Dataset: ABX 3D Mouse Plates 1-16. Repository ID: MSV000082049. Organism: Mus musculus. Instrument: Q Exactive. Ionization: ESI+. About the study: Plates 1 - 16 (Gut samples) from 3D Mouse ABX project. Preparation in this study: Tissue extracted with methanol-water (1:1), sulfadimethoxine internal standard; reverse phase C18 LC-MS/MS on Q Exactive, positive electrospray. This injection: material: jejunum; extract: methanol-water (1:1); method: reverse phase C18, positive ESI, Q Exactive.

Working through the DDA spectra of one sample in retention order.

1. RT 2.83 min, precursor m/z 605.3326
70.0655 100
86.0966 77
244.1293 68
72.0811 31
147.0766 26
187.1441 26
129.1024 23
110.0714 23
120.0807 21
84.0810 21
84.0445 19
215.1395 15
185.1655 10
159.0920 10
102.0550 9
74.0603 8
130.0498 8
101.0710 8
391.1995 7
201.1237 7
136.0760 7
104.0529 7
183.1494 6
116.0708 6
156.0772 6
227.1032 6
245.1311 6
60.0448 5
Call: C29H45N6O8+; most likely C29H44N6O8 as [M+H]+. No structure assigned. Class: Polypeptides. (p = 0.94).
Assigned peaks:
  60.0448 C2H6NO+
  70.0655 C4H8N+
  72.0811 C4H10N+
  74.0603 C3H8NO+
  84.0445 C4H6NO+
  84.0810 C5H10N+
  86.0966 C5H12N+
  101.0710 C4H9N2O+
  102.0550 C4H8NO2+
  110.0714 C5H8N3+
  116.0708 C5H10NO2+
  120.0807 C8H10N+
  130.0498 C5H8NO3+
  136.0760 C8H10NO+
  147.0766 C5H11N2O3+
  156.0772 C6H10N3O2+
  159.0920 C10H11N2+
  183.1494 C10H19N2O+
  185.1655 C10H21N2O+
  187.1441 C9H19N2O2+
  201.1237 C9H17N2O3+
  215.1395 C10H19N2O3+
  227.1032 C10H15N2O4+
  244.1293 C10H18N3O4+

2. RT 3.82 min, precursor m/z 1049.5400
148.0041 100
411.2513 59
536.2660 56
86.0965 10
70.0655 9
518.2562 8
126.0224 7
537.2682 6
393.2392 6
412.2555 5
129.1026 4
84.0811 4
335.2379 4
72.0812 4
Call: Ion formula C52H86N2NaO14S2+; adduct and structure open. Class: Steroids and steroid derivatives. (p = 0.91).
Assigned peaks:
  70.0655 C4H8N+
  84.0811 C5H10N+
  86.0965 C5H12N+
  126.0224 C2H8NO3S+
  148.0041 C2H7NNaO3S+

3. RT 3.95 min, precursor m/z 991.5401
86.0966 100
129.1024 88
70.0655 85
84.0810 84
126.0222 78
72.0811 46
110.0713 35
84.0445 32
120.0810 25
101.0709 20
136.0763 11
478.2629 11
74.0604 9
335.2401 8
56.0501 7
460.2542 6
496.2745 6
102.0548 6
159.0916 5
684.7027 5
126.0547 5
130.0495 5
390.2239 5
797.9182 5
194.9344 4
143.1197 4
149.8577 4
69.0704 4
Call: Ion formula C52H83N2O12S2+; adduct and structure open. Class: Steroids and steroid derivatives. This ion alone may not settle the call. (p = 0.93).
Assigned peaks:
  56.0501 C3H6N+
  70.0655 C4H8N+
  72.0811 C4H10N+
  74.0604 C3H8NO+
  84.0445 C4H6NO+
  84.0810 C5H10N+
  86.0966 C5H12N+
  101.0709 C4H9N2O+
  102.0548 C4H8NO2+
  120.0810 C8H10N+
  126.0222 C2H8NO3S+
  126.0547 C6H8NO2+
  130.0495 C5H8NO3+
  136.0763 C8H10NO+
  159.0916 C10H11N2+
  335.2401 C21H35OS+
  390.2239 C26H32NS+
  478.2629 C26H40NO5S+

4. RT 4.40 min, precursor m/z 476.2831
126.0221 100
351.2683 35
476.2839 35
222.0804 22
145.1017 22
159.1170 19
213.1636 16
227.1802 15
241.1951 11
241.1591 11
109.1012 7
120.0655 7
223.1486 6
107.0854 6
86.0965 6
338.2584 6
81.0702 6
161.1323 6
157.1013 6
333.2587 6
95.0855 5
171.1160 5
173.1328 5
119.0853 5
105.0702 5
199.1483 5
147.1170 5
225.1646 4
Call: C27H42NO4S+; most likely C27H45NO6S as [M+H-2H2O]+. No structure assigned. Class: Steroids and steroid derivatives. (p = 0.91).
Assigned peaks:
  81.0702 C6H9+
  86.0965 C5H12N+
  95.0855 C7H11+
  105.0702 C8H9+
  107.0854 C8H11+
  109.1012 C8H13+
  119.0853 C9H11+
  120.0655 C4H10NO3+
  126.0221 C2H8NO3S+
  145.1017 C11H13+
  147.1170 C11H15+
  157.1013 C12H13+
  159.1170 C12H15+
  161.1323 C12H17+
  173.1328 C13H17+
  199.1483 C15H19+
  213.1636 C16H21+
  222.0804 C8H16NO4S+
  223.1486 C17H19+
  225.1646 C17H21+
  227.1802 C17H23+
  241.1591 C17H21O+
  241.1951 C18H25+
  333.2587 C25H33+
  351.2683 C25H35O+
  476.2839 precursor
Chance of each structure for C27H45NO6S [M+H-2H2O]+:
  CC(C1CC1C(=O)NCCS(=O)(=O)O)C1CCC2C3C(O)CC4CC(O)CCC4(C)C3CCC12C (0.18)
  CC(CC(C)C1CCC2C3C(=O)CC4CC(O)CCC4(C)C3CCC12C)C(=O)NCCS(=O)(=O)O (0.06)
  CC(CCCC(=O)NCCS(=O)(=O)O)C1CCC2C3C=CC4CC(O)CCC4(C)C3CC(O)C12C (in silico) (0.04)
  other (0.72)

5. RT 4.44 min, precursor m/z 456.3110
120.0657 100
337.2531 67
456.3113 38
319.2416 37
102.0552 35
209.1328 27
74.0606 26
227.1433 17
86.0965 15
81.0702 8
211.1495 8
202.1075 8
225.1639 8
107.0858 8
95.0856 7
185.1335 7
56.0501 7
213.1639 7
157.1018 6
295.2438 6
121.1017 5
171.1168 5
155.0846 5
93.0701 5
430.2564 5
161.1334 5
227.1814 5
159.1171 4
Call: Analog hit: Thr-DCA | CC(O)C(NC(=O)CCC(C)C1CCC2C3CCC4CC(O)CCC4(C)C3CC(O)C12C)C(=O)O | [M+H-2H2O]+ | delta -2.0157 | -H2. (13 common, 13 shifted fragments) Ion formula C28H42NO4+. The link is tentative.
Assigned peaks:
  81.0702 C6H9+
  93.0701 C7H9+
  95.0856 C7H11+
  102.0552 C4H8NO2+
  107.0858 C8H11+
  120.0657 C4H10NO3+
  121.1017 C9H13+
  157.1018 C12H13+
  159.1171 C12H15+
  161.1334 C12H17+
  171.1168 C13H15+
  185.1335 C14H17+
  202.1075 C9H16NO4+
  209.1328 C16H17+
  213.1639 C16H21+
  225.1639 C17H21+
  227.1433 C16H19O+
  319.2416 C24H31+
  337.2531 C24H33O+
  456.3113 precursor

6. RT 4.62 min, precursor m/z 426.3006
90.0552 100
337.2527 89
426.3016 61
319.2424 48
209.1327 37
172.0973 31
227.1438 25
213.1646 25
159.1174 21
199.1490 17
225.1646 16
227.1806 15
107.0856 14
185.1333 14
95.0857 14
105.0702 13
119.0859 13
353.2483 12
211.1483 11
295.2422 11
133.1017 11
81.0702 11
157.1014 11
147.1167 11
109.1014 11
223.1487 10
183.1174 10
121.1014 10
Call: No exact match. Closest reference: Alanine conjugated chenodeoxycholic acid, CC(NC(=O)CCC(C)C1CCC2C3C(O)CC4CC(O)CCC4(C)C3CCC12C)C(=O)O ([M+H-2H2O]+ 428.3159), shifted by -2.0157 (-H2). (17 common, 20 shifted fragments) That gives C27H40NO3+. Treat the relationship as a lead only.
Assigned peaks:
  81.0702 C6H9+
  90.0552 C3H8NO2+
  95.0857 C7H11+
  105.0702 C8H9+
  107.0856 C8H11+
  109.1014 C8H13+
  119.0859 C9H11+
  121.1014 C9H13+
  133.1017 C10H13+
  147.1167 C11H15+
  157.1014 C12H13+
  159.1174 C12H15+
  172.0973 C8H14NO3+
  183.1174 C14H15+
  185.1333 C14H17+
  199.1490 C15H19+
  209.1327 C16H17+
  211.1483 C16H19+
  213.1646 C16H21+
  225.1646 C17H21+
  227.1438 C16H19O+
  227.1806 C17H23+
  319.2424 C24H31+
  337.2527 C24H33O+
  426.3016 precursor

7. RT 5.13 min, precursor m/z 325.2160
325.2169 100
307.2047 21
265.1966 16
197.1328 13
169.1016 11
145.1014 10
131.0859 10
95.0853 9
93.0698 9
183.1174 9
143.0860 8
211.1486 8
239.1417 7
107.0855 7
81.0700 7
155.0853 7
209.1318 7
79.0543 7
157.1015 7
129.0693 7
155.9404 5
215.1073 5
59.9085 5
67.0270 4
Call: Ion formula C22H29O2+; adduct and structure open. Class: Fatty Acyls. (p = 1.00).
Assigned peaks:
  79.0543 C6H7+
  81.0700 C6H9+
  93.0698 C7H9+
  95.0853 C7H11+
  107.0855 C8H11+
  129.0693 C10H9+
  131.0859 C10H11+
  143.0860 C11H11+
  145.1014 C11H13+
  155.0853 C12H11+
  157.1015 C12H13+
  169.1016 C13H13+
  183.1174 C14H15+
  197.1328 C15H17+
  209.1318 C16H17+
  211.1486 C16H19+
  215.1073 C14H15O2+
  307.2047 C22H27O+
  325.2169 precursor

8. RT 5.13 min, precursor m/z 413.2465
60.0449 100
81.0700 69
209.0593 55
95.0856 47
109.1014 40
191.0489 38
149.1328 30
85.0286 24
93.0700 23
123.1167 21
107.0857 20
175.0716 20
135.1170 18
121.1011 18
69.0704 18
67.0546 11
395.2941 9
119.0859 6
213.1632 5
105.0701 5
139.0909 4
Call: C21H37N2O4S+; most likely C21H36N2O4S as [M+H]+. No structure assigned. (p = 0.94).
Assigned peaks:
  60.0449 C2H6NO+
  67.0546 C5H7+
  69.0704 C5H9+
  81.0700 C6H9+
  85.0286 C4H5O2+
  93.0700 C7H9+
  95.0856 C7H11+
  105.0701 C8H9+
  107.0857 C8H11+
  109.1014 C8H13+
  119.0859 C9H11+
  121.1011 C9H13+
  123.1167 C9H15+
  135.1170 C10H15+
  149.1328 C11H17+
  175.0716 C6H11N2O4+
  213.1632 C16H21+
Chance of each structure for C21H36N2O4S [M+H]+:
  CC(C)=CCCC(C)=CCCC(C)=CCSCC(NC(=O)C(N)CO)C(=O)O (in silico) (0.21)
  other (0.79)

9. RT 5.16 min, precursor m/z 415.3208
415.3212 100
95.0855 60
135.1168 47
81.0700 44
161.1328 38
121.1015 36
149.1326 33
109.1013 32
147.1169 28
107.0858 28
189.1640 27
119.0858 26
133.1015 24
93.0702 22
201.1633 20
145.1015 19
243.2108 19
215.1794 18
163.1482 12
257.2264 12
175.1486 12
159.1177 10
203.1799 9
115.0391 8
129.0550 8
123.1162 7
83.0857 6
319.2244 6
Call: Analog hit: Obeticholic acid | CCC1C(O)C2C3CCC(C(C)CCC(=O)O)C3(C)CCC2C2(C)CCC(O)CC12 | [M+H-H2O]+ | delta +12.0000 | +C. (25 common, 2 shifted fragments) Ion formula C27H43O3+. The formula is firmer than the structure.
Assigned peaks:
  81.0700 C6H9+
  83.0857 C6H11+
  93.0702 C7H9+
  95.0855 C7H11+
  107.0858 C8H11+
  109.1013 C8H13+
  119.0858 C9H11+
  121.1015 C9H13+
  123.1162 C9H15+
  133.1015 C10H13+
  135.1168 C10H15+
  145.1015 C11H13+
  147.1169 C11H15+
  149.1326 C11H17+
  159.1177 C12H15+
  161.1328 C12H17+
  163.1482 C12H19+
  175.1486 C13H19+
  189.1640 C14H21+
  201.1633 C15H21+
  203.1799 C15H23+
  215.1794 C16H23+
  243.2108 C18H27+
  415.3212 precursor

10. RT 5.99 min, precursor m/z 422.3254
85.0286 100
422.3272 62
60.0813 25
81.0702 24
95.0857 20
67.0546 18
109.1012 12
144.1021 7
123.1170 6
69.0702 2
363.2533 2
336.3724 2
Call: Lipid: CAR 18:3 (C25H43NO4, [M+H]+).
Assigned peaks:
  60.0813 C3H10N+
  67.0546 C5H7+
  81.0702 C6H9+
  85.0286 C4H5O2+
  95.0857 C7H11+
  109.1012 C8H13+
  123.1170 C9H15+
  144.1021 C7H14NO2+
  422.3272 precursor

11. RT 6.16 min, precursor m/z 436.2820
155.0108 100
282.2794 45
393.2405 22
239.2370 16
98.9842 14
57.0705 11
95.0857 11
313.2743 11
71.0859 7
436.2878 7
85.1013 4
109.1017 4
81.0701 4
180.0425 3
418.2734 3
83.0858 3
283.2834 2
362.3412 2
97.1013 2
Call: Ion formula C21H43NO6P+; adduct and structure open. Class: Glycerophospholipids. (p = 0.95).
Assigned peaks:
  57.0705 C4H9+
  71.0859 C5H11+
  85.1013 C6H13+
  95.0857 C7H11+
  98.9842 H4O4P+
  155.0108 C3H8O5P+
  239.2370 C16H31O+
  282.2794 C18H36NO+
  313.2743 C19H37O3+
  393.2405 C19H38O6P+
  436.2878 precursor

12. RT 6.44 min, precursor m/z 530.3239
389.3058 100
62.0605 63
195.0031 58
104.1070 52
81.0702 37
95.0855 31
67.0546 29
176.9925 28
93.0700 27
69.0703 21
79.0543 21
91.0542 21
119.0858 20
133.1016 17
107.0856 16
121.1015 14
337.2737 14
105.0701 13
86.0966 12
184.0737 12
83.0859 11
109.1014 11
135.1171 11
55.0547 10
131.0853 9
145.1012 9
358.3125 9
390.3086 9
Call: Ion formula C27H49NO7P+; adduct and structure open. Class: Glycerophospholipids. (p = 0.97).
Assigned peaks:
  55.0547 C4H7+
  62.0605 C2H8NO+
  67.0546 C5H7+
  69.0703 C5H9+
  79.0543 C6H7+
  81.0702 C6H9+
  83.0859 C6H11+
  86.0966 C5H12N+
  91.0542 C7H7+
  93.0700 C7H9+
  95.0855 C7H11+
  104.1070 C5H14NO+
  105.0701 C8H9+
  107.0856 C8H11+
  109.1014 C8H13+
  119.0858 C9H11+
  121.1015 C9H13+
  131.0853 C10H11+
  133.1016 C10H13+
  135.1171 C10H15+
  145.1012 C11H13+
  184.0737 C5H15NO4P+
  337.2737 C21H37O3+
  389.3058 C25H41O3+

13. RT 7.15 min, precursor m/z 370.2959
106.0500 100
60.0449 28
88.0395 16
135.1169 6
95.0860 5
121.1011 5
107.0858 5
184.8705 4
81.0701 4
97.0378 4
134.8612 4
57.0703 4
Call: Ion formula C21H40NO4+; adduct and structure open. Class: Carboxylic acids and derivatives. (p = 1.00).
Assigned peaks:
  60.0449 C2H6NO+
  81.0701 C6H9+
  88.0395 C3H6NO2+
  95.0860 C7H11+
  106.0500 C3H8NO3+
  107.0858 C8H11+
  121.1011 C9H13+
  135.1169 C10H15+
